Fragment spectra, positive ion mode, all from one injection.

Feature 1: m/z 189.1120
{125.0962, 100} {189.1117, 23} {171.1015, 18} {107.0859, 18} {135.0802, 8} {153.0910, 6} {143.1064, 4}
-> Tentative: Azelaic acid (C9H16O4, [M+H]+), OC(=O)CCCCCCCC(=O)O, or a close isomer. Lipid shorthand: FA 9:1;O2. It comes off at 2.7 min.
Assigned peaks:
- 107.0859 C8H11+ (loss of CH6O4)
- 125.0962 C8H13O+ (loss of CH2O2 + H2O)
- 135.0802 C9H11O+ (loss of 3 H2O)
- 143.1064 C8H15O2+ (loss of CH2O2)
- 153.0910 C9H13O2+ (loss of 2 H2O)
- 171.1015 C9H15O3+ (loss of H2O)
- 189.1117 precursor

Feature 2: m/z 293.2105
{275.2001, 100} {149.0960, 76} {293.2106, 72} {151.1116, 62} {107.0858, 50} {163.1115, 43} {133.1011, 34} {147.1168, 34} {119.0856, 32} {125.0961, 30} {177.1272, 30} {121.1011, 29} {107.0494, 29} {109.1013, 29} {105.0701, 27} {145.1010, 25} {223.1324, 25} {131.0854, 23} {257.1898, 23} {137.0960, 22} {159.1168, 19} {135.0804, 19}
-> [M+H]+ of C18H28O3. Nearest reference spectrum 8-[3-oxo-2-[(E)-pent-2-enyl]cyclopenten-1-yl]octanoic acid, CCC=CCC1=C(CCCCCCCC(=O)O)CCC1=O; the fit is partial, so an isomer is as likely. It comes off at 4.4 min.
Assigned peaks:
- 105.0701 C8H9+
- 107.0858 C8H11+
- 109.1013 C8H13+
- 119.0856 C9H11+
- 121.1011 C9H13+
- 131.0854 C10H11+
- 133.1011 C10H13+
- 135.0804 C9H11O+
- 145.1010 C11H13+
- 147.1168 C11H15+
- 149.0960 C10H13O+
- 151.1116 C10H15O+
- 159.1168 C12H15+
- 163.1115 C11H15O+
- 177.1272 C12H17O+
- 257.1898 C18H25O+ (loss of 2 H2O)
- 275.2001 C18H27O2+ (loss of H2O)
- 293.2106 precursor

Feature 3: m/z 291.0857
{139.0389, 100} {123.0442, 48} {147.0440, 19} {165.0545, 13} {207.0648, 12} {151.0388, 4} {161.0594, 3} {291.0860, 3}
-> C15H14O6, seen as [M+H]+. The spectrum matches epicatechin, Oc1cc(O)c2c(c1)OC(c1ccc(O)c(O)c1)C(O)C2 (MSI level 2). The spectrum does not separate it from 3`,4,4`,5,7-Pentahydroxyflavan (Oc1cc(O)c2c(c1)OC(c1ccc(O)c(O)c1)CC2O). It comes off at 1.5 min.
Assigned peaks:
- 123.0442 C7H7O2+
- 139.0389 C7H7O3+
- 147.0440 C9H7O2+
- 151.0388 C8H7O3+
- 161.0594 C10H9O2+
- 165.0545 C9H9O3+
- 207.0648 C11H11O4+ (loss of C4H4O2)
- 291.0860 precursor

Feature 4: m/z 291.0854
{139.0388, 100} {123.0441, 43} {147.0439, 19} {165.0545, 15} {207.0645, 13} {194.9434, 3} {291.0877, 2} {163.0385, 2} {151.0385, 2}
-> [M+H]+ of epicatechin (C15H14O6); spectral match. Oc1cc(O)c2c(c1)OC(c1ccc(O)c(O)c1)C(O)C2 Could also be 3`,4,4`,5,7-Pentahydroxyflavan (Oc1cc(O)c2c(c1)OC(c1ccc(O)c(O)c1)CC2O). It comes off at 1.2 min.
Assigned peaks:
- 123.0441 C7H7O2+
- 139.0388 C7H7O3+
- 147.0439 C9H7O2+
- 151.0385 C8H7O3+
- 163.0385 C9H7O3+
- 165.0545 C9H9O3+
- 207.0645 C11H11O4+ (loss of C4H4O2)
- 291.0877 precursor

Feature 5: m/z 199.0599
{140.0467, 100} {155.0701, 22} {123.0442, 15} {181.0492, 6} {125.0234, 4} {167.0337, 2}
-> Neutral formula C9H10O5 ([M+H]+); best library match Syringic acid, SMILES COc1cc(C(=O)O)cc(OC)c1O. Isomers are not excluded. It comes off at 2.7 min.
Assigned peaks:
- 123.0442 C7H7O2+ (loss of C2H4O3)
- 125.0234 C6H5O3+ (loss of C3H6O2)
- 140.0467 C7H8O3+•
- 155.0701 C8H11O3+ (loss of CO2)
- 167.0337 C8H7O4+ (loss of CH4O)
- 181.0492 C9H9O4+ (loss of H2O)

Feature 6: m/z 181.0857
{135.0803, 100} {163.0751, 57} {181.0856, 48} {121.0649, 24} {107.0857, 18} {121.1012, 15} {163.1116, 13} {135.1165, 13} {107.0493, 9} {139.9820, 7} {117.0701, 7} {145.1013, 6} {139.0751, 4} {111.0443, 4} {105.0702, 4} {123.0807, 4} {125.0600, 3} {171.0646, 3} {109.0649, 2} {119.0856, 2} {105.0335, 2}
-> C10H12O3, [M+H]+: 1-acetyl-2,4-dimethoxybenzene or an isomer (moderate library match). COc1ccc(C(C)=O)c(OC)c1. It comes off at 3.3 min.
Assigned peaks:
- 105.0702 C8H9+ (loss of C2H4O3)
- 107.0493 C7H7O+ (loss of C3H6O2)
- 121.0649 C8H9O+ (loss of C2H4O2)
- 135.0803 C9H11O+ (loss of CH2O2)
- 139.0751 C8H11O2+ (loss of C2H2O)
- 163.0751 C10H11O2+ (loss of H2O)
- 181.0856 precursor

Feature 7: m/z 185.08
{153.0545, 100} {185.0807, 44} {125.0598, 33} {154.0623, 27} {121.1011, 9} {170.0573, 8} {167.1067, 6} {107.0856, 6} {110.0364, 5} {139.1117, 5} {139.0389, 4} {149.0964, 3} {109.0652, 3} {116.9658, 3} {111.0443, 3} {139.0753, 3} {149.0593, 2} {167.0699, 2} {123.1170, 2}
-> 3,4,5-Trimethoxyphenol, C9H12O4, [M+H]+, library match (level 2). SMILES COc1cc(O)cc(OC)c1OC. It comes off at 1.2 min.
Assigned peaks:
- 111.0443 C6H7O2+ (loss of C3H6O2)
- 125.0598 C7H9O2+ (loss of C2H4O2)
- 139.0389 C7H7O3+ (loss of C2H6O)
- 153.0545 C8H9O3+ (loss of CH4O)
- 154.0623 C8H10O3+•
- 185.0807 precursor

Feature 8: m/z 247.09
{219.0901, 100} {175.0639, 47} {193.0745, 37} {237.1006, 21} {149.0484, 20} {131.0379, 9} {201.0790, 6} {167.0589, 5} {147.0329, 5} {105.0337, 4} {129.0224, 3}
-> Unknown. It comes off at 2.4 min.

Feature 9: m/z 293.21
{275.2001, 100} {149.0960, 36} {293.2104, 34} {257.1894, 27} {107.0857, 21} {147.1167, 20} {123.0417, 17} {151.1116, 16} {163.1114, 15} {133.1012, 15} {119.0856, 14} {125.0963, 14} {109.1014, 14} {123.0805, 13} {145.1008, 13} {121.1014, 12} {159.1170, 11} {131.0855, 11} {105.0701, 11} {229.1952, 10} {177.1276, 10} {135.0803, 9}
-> Level 3: C18H28O3 | [M+H]+ | 8-[3-oxo-2-[(E)-pent-2-enyl]cyclopenten-1-yl]octanoic acid or isomer | CCC=CCC1=C(CCCCCCCC(=O)O)CCC1=O. It comes off at 4.2 min.
Assigned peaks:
- 105.0701 C8H9+
- 107.0857 C8H11+
- 109.1014 C8H13+
- 119.0856 C9H11+
- 121.1014 C9H13+
- 123.0805 C8H11O+
- 131.0855 C10H11+
- 133.1012 C10H13+
- 135.0803 C9H11O+
- 145.1008 C11H13+
- 147.1167 C11H15+
- 149.0960 C10H13O+
- 151.1116 C10H15O+
- 159.1170 C12H15+
- 163.1114 C11H15O+
- 177.1276 C12H17O+
- 257.1894 C18H25O+ (loss of 2 H2O)
- 275.2001 C18H27O2+ (loss of H2O)
- 293.2104 precursor

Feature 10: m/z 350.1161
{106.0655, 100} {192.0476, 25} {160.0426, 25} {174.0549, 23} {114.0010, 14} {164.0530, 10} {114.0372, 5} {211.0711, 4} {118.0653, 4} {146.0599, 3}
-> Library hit: Ampicillin; C16H19N3O4S; [M+H]+; C1(C)(C)SC2C(NC(=O)C(N)c3ccccc3)C(=O)N2C1C(=O)O. It comes off at 1.2 min.
Assigned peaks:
- 106.0655 C7H8N+ (piece *C(N)c1ccccc1)
- 114.0010 C4H4NOS+
- 114.0372 C5H8NS+
- 118.0653 C8H8N+
- 146.0599 C9H8NO+
- 160.0426 C6H10NO2S+
- 164.0530 C9H10NS+
- 174.0549 C10H8NO2+
- 192.0476 C10H10NOS+
- 211.0711 C9H11N2O4+

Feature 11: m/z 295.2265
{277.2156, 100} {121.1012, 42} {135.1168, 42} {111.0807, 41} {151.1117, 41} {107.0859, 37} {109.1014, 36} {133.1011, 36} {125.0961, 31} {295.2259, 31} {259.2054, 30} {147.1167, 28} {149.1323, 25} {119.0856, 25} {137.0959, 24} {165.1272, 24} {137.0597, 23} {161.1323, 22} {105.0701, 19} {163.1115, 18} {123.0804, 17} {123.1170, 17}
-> Level 3: C18H30O3 | [M+H]+ | FA 18:3;O or isomer. It comes off at 4.3 min.
Assigned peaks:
- 105.0701 C8H9+
- 107.0859 C8H11+
- 109.1014 C8H13+
- 111.0807 C7H11O+
- 119.0856 C9H11+
- 121.1012 C9H13+
- 123.1170 C9H15+
- 133.1011 C10H13+
- 135.1168 C10H15+
- 137.0959 C9H13O+
- 147.1167 C11H15+
- 149.1323 C11H17+
- 151.1117 C10H15O+
- 161.1323 C12H17+
- 163.1115 C11H15O+
- 165.1272 C11H17O+
- 259.2054 C18H27O+ (loss of 2 H2O)
- 277.2156 C18H29O2+ (loss of H2O)
- 295.2259 precursor

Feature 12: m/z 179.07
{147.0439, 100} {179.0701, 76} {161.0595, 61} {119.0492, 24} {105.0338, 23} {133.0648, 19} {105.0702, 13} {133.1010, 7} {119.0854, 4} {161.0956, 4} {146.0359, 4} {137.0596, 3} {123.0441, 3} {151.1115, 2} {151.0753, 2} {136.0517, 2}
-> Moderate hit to Coniferyl aldehyde, COc1cc(C=CC=O)ccc1O; C10H10O3 as [M+H]+. The formula is firmer than the structure. It comes off at 2.5 min.
Assigned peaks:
- 105.0702 C8H9+ (loss of C2H2O3)
- 119.0492 C8H7O+ (loss of C2H4O2)
- 123.0441 C7H7O2+ (loss of C3H4O)
- 133.0648 C9H9O+ (loss of CH2O2)
- 147.0439 C9H7O2+ (loss of CH4O)
- 151.0753 C9H11O2+ (loss of CO)
- 161.0595 C10H9O2+ (loss of H2O)
- 179.0701 precursor

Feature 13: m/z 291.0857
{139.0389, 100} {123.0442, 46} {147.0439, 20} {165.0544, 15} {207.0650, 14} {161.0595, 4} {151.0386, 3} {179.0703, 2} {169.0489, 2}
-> C15H14O6, seen as [M+H]+. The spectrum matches epicatechin, Oc1cc(O)c2c(c1)OC(c1ccc(O)c(O)c1)C(O)C2 (MSI level 2). Could also be 3`,4,4`,5,7-Pentahydroxyflavan (Oc1cc(O)c2c(c1)OC(c1ccc(O)c(O)c1)CC2O). It comes off at 1.7 min.
Assigned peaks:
- 123.0442 C7H7O2+
- 139.0389 C7H7O3+
- 147.0439 C9H7O2+
- 151.0386 C8H7O3+
- 161.0595 C10H9O2+
- 165.0544 C9H9O3+
- 169.0489 C8H9O4+
- 179.0703 C10H11O3+
- 207.0650 C11H11O4+ (loss of C4H4O2)

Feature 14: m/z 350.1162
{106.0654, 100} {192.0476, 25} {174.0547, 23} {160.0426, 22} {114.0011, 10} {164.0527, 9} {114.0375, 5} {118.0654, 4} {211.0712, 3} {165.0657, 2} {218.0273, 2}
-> [M+H]+, C16H19N3O4S, CC1(C)SC2C(NC(=O)C(N)c3ccccc3)C(=O)N2C1C(=O)O, Ampicillin [level 2]. It comes off at 1.3 min.
Assigned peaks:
- 106.0654 C7H8N+ (piece *C(N)c1ccccc1)
- 114.0011 C4H4NOS+
- 114.0375 C5H8NS+
- 118.0654 C8H8N+
- 160.0426 C6H10NO2S+
- 164.0527 C9H10NS+
- 165.0657 C8H9N2O2+
- 174.0547 C10H8NO2+
- 192.0476 C10H10NOS+
- 211.0712 C9H11N2O4+
- 218.0273 C11H8NO2S+

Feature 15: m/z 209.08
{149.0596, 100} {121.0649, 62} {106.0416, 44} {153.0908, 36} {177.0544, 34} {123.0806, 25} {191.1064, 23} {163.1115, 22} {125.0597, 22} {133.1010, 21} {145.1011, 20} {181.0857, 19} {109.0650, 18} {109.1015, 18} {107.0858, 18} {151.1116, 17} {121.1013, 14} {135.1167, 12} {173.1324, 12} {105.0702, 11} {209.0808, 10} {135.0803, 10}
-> C11H14O5, seen as [M+H-H2O]+. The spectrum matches Genipin, COC(=O)C1=COC(O)C2C(CO)=CCC12 (MSI level 2). It comes off at 2.8 min.
Assigned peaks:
- 105.0702 C8H9+
- 106.0416 C7H6O+•
- 107.0858 C8H11+
- 109.0650 C7H9O+
- 109.1015 C8H13+ (loss of C3O4)
- 121.0649 C8H9O+ (loss of C3H4O3)
- 121.1013 C9H13+ (loss of C2O4)
- 123.0806 C8H11O+ (loss of C3H2O3)
- 125.0597 C7H9O2+ (loss of C4H4O2)
- 135.0803 C9H11O+ (loss of C2H2O3)
- 149.0596 C9H9O2+ (loss of C2H4O2)
- 153.0908 C9H13O2+ (loss of C2O2)
- 177.0544 C10H9O3+ (loss of CH4O)
- 181.0857 C10H13O3+ (loss of CO)
- 209.0808 precursor

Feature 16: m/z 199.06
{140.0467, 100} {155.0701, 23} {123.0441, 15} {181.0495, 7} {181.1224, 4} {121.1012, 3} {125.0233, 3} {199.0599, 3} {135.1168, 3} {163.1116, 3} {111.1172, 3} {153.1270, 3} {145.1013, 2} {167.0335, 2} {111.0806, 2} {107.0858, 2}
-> Tentative: Syringic acid (C9H10O5, [M+H]+), COc1cc(C(=O)O)cc(OC)c1O, or a close isomer. It comes off at 2.5 min.
Assigned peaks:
- 123.0441 C7H7O2+ (loss of C2H4O3)
- 125.0233 C6H5O3+ (loss of C3H6O2)
- 140.0467 C7H8O3+•
- 155.0701 C8H11O3+ (loss of CO2)
- 167.0335 C8H7O4+ (loss of CH4O)
- 181.0495 C9H9O4+ (loss of H2O)
- 199.0599 precursor

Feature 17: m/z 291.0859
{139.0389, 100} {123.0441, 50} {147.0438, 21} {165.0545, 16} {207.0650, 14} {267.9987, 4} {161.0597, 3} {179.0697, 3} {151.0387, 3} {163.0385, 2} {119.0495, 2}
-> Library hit: epicatechin; C15H14O6; [M+H]+; Oc1cc(O)c2c(c1)OC(c1ccc(O)c(O)c1)C(O)C2. The isomer 3`,4,4`,5,7-Pentahydroxyflavan (Oc1cc(O)c2c(c1)OC(c1ccc(O)c(O)c1)CC2O) fits about as well. It comes off at 1.0 min.
Assigned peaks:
- 119.0495 C8H7O+
- 123.0441 C7H7O2+
- 139.0389 C7H7O3+
- 147.0438 C9H7O2+
- 151.0387 C8H7O3+
- 161.0597 C10H9O2+
- 163.0385 C9H7O3+
- 165.0545 C9H9O3+
- 179.0697 C10H11O3+
- 207.0650 C11H11O4+ (loss of C4H4O2)

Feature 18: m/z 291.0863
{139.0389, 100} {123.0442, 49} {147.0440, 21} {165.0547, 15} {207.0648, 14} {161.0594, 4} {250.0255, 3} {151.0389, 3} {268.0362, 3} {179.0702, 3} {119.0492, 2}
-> epicatechin, C15H14O6, [M+H]+, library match (level 2). SMILES Oc1cc(O)c2c(c1)OC(c1ccc(O)c(O)c1)C(O)C2 Ambiguous: 3`,4,4`,5,7-Pentahydroxyflavan (Oc1cc(O)c2c(c1)OC(c1ccc(O)c(O)c1)CC2O) fits too. It comes off at 1.6 min.
Assigned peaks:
- 119.0492 C8H7O+
- 123.0442 C7H7O2+
- 139.0389 C7H7O3+
- 147.0440 C9H7O2+
- 151.0389 C8H7O3+
- 161.0594 C10H9O2+
- 165.0547 C9H9O3+
- 179.0702 C10H11O3+
- 207.0648 C11H11O4+ (loss of C4H4O2)

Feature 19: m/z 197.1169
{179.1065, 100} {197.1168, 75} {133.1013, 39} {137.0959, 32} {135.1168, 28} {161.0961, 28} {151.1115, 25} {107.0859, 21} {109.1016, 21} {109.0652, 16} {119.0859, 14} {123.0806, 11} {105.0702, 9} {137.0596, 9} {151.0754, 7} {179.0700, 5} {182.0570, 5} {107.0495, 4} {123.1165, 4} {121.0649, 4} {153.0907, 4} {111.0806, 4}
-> [M+H]+ of C11H16O3. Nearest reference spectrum Loliolide, CC1(C)CC(O)CC2(C)OC(=O)C=C12; the fit is partial, so an isomer is as likely. It comes off at 1.8 min.
Assigned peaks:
- 105.0702 C8H9+ (loss of C3H8O3)
- 107.0859 C8H11+ (loss of C3H6O3)
- 109.0652 C7H9O+ (loss of C4H8O2)
- 109.1016 C8H13+ (loss of C3H4O3)
- 119.0859 C9H11+ (loss of C2H6O3)
- 121.0649 C8H9O+ (loss of C3H8O2)
- 123.0806 C8H11O+ (loss of C3H6O2)
- 123.1165 C9H15+ (loss of C2H2O3)
- 133.1013 C10H13+ (loss of CH2O2 + H2O)
- 135.1168 C10H15+ (loss of CH2O3)
- 137.0596 C8H9O2+ (loss of C3H8O)
- 137.0959 C9H13O+ (loss of C2H4O2)
- 151.0754 C9H11O2+ (loss of C2H6O)
- 151.1115 C10H15O+ (loss of CH2O2)
- 161.0961 C11H13O+ (loss of 2 H2O)
- 179.1065 C11H15O2+ (loss of H2O)
- 197.1168 precursor

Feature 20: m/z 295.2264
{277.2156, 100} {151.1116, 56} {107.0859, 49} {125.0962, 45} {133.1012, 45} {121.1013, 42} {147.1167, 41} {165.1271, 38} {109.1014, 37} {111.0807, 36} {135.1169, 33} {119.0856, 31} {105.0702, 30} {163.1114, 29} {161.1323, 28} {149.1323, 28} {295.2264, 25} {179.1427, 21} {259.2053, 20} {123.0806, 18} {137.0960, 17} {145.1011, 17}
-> C18H30O3, [M+H]+: FA 18:3;O or an isomer (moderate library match). It comes off at 3.7 min.
Assigned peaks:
- 105.0702 C8H9+
- 107.0859 C8H11+
- 109.1014 C8H13+
- 111.0807 C7H11O+
- 119.0856 C9H11+
- 121.1013 C9H13+
- 133.1012 C10H13+
- 135.1169 C10H15+
- 137.0960 C9H13O+
- 145.1011 C11H13+
- 147.1167 C11H15+
- 149.1323 C11H17+
- 151.1116 C10H15O+
- 161.1323 C12H17+
- 163.1114 C11H15O+
- 165.1271 C11H17O+
- 179.1427 C12H19O+
- 259.2053 C18H27O+ (loss of 2 H2O)
- 277.2156 C18H29O2+ (loss of H2O)
- 295.2264 precursor

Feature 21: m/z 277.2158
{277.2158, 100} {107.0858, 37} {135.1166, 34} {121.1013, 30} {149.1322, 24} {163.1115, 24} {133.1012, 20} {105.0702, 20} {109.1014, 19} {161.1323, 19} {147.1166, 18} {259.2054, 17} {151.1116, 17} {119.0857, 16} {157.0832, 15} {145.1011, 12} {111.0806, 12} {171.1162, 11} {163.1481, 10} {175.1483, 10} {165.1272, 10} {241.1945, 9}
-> Tentative: FA 18:4 (C18H28O2, [M+H]+). It comes off at 3.8 min.
Assigned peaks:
- 105.0702 C8H9+
- 107.0858 C8H11+
- 109.1014 C8H13+
- 111.0806 C7H11O+
- 119.0857 C9H11+
- 121.1013 C9H13+
- 133.1012 C10H13+
- 135.1166 C10H15+
- 145.1011 C11H13+
- 147.1166 C11H15+
- 149.1322 C11H17+
- 151.1116 C10H15O+
- 161.1323 C12H17+
- 163.1115 C11H15O+
- 163.1481 C12H19+
- 175.1483 C13H19+
- 241.1945 C18H25+ (loss of 2 H2O)
- 259.2054 C18H27O+ (loss of H2O)
- 277.2158 precursor

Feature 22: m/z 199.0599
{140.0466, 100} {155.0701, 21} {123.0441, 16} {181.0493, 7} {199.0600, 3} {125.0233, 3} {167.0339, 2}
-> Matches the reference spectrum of Syringic acid. Formula C9H10O5, ion [M+H]+, structure COc1cc(C(=O)O)cc(OC)c1O. Regioisomers cannot be ruled out by MS2. It comes off at 1.4 min.
Assigned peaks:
- 123.0441 C7H7O2+ (loss of C2H4O3)
- 125.0233 C6H5O3+ (loss of C3H6O2)
- 140.0466 C7H8O3+•
- 155.0701 C8H11O3+ (loss of CO2)
- 167.0339 C8H7O4+ (loss of CH4O)
- 181.0493 C9H9O4+ (loss of H2O)
- 199.0600 precursor

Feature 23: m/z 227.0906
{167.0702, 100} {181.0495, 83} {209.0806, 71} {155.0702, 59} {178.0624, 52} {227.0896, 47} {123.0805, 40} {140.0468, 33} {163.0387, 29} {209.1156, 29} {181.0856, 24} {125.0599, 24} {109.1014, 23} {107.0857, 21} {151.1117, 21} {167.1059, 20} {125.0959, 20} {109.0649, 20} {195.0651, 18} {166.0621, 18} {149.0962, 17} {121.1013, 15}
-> No annotation. It comes off at 1.2 min.

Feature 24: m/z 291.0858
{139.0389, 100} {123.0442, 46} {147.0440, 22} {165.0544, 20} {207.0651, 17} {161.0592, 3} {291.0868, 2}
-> [M+H]+ of epicatechin (C15H14O6); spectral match. Oc1cc(O)c2c(c1)OC(c1ccc(O)c(O)c1)C(O)C2 Could also be 3`,4,4`,5,7-Pentahydroxyflavan (Oc1cc(O)c2c(c1)OC(c1ccc(O)c(O)c1)CC2O). It comes off at 1.4 min.
Assigned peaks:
- 123.0442 C7H7O2+
- 139.0389 C7H7O3+
- 147.0440 C9H7O2+
- 161.0592 C10H9O2+
- 165.0544 C9H9O3+
- 207.0651 C11H11O4+ (loss of C4H4O2)
- 291.0868 precursor

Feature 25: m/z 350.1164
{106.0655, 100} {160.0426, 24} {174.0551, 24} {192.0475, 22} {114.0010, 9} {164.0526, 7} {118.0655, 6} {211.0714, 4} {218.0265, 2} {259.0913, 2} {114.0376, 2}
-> Neutral formula C16H19N3O4S ([M+H]+); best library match Ampicillin, SMILES CC1(C)SC2C(NC(=O)C(N)c3ccccc3)C(=O)N2C1C(=O)O. It comes off at 1.1 min.
Assigned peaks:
- 106.0655 C7H8N+ (piece *C(N)c1ccccc1)
- 114.0010 C4H4NOS+
- 114.0376 C5H8NS+
- 118.0655 C8H8N+
- 160.0426 C6H10NO2S+
- 164.0526 C9H10NS+
- 174.0551 C10H8NO2+
- 192.0475 C10H10NOS+
- 211.0714 C9H11N2O4+
- 218.0265 C11H8NO2S+

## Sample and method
The study covers: Homo sapiens, Felis catus
Acquired on: qExactive
Study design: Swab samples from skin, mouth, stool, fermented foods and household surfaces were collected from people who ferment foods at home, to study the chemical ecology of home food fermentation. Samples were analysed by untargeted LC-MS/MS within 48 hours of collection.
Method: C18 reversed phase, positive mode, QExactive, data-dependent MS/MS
Extract: 70% methanol swab extract
Dataset: Fermentation Festival Samples GNPS
Tags: Fermentation
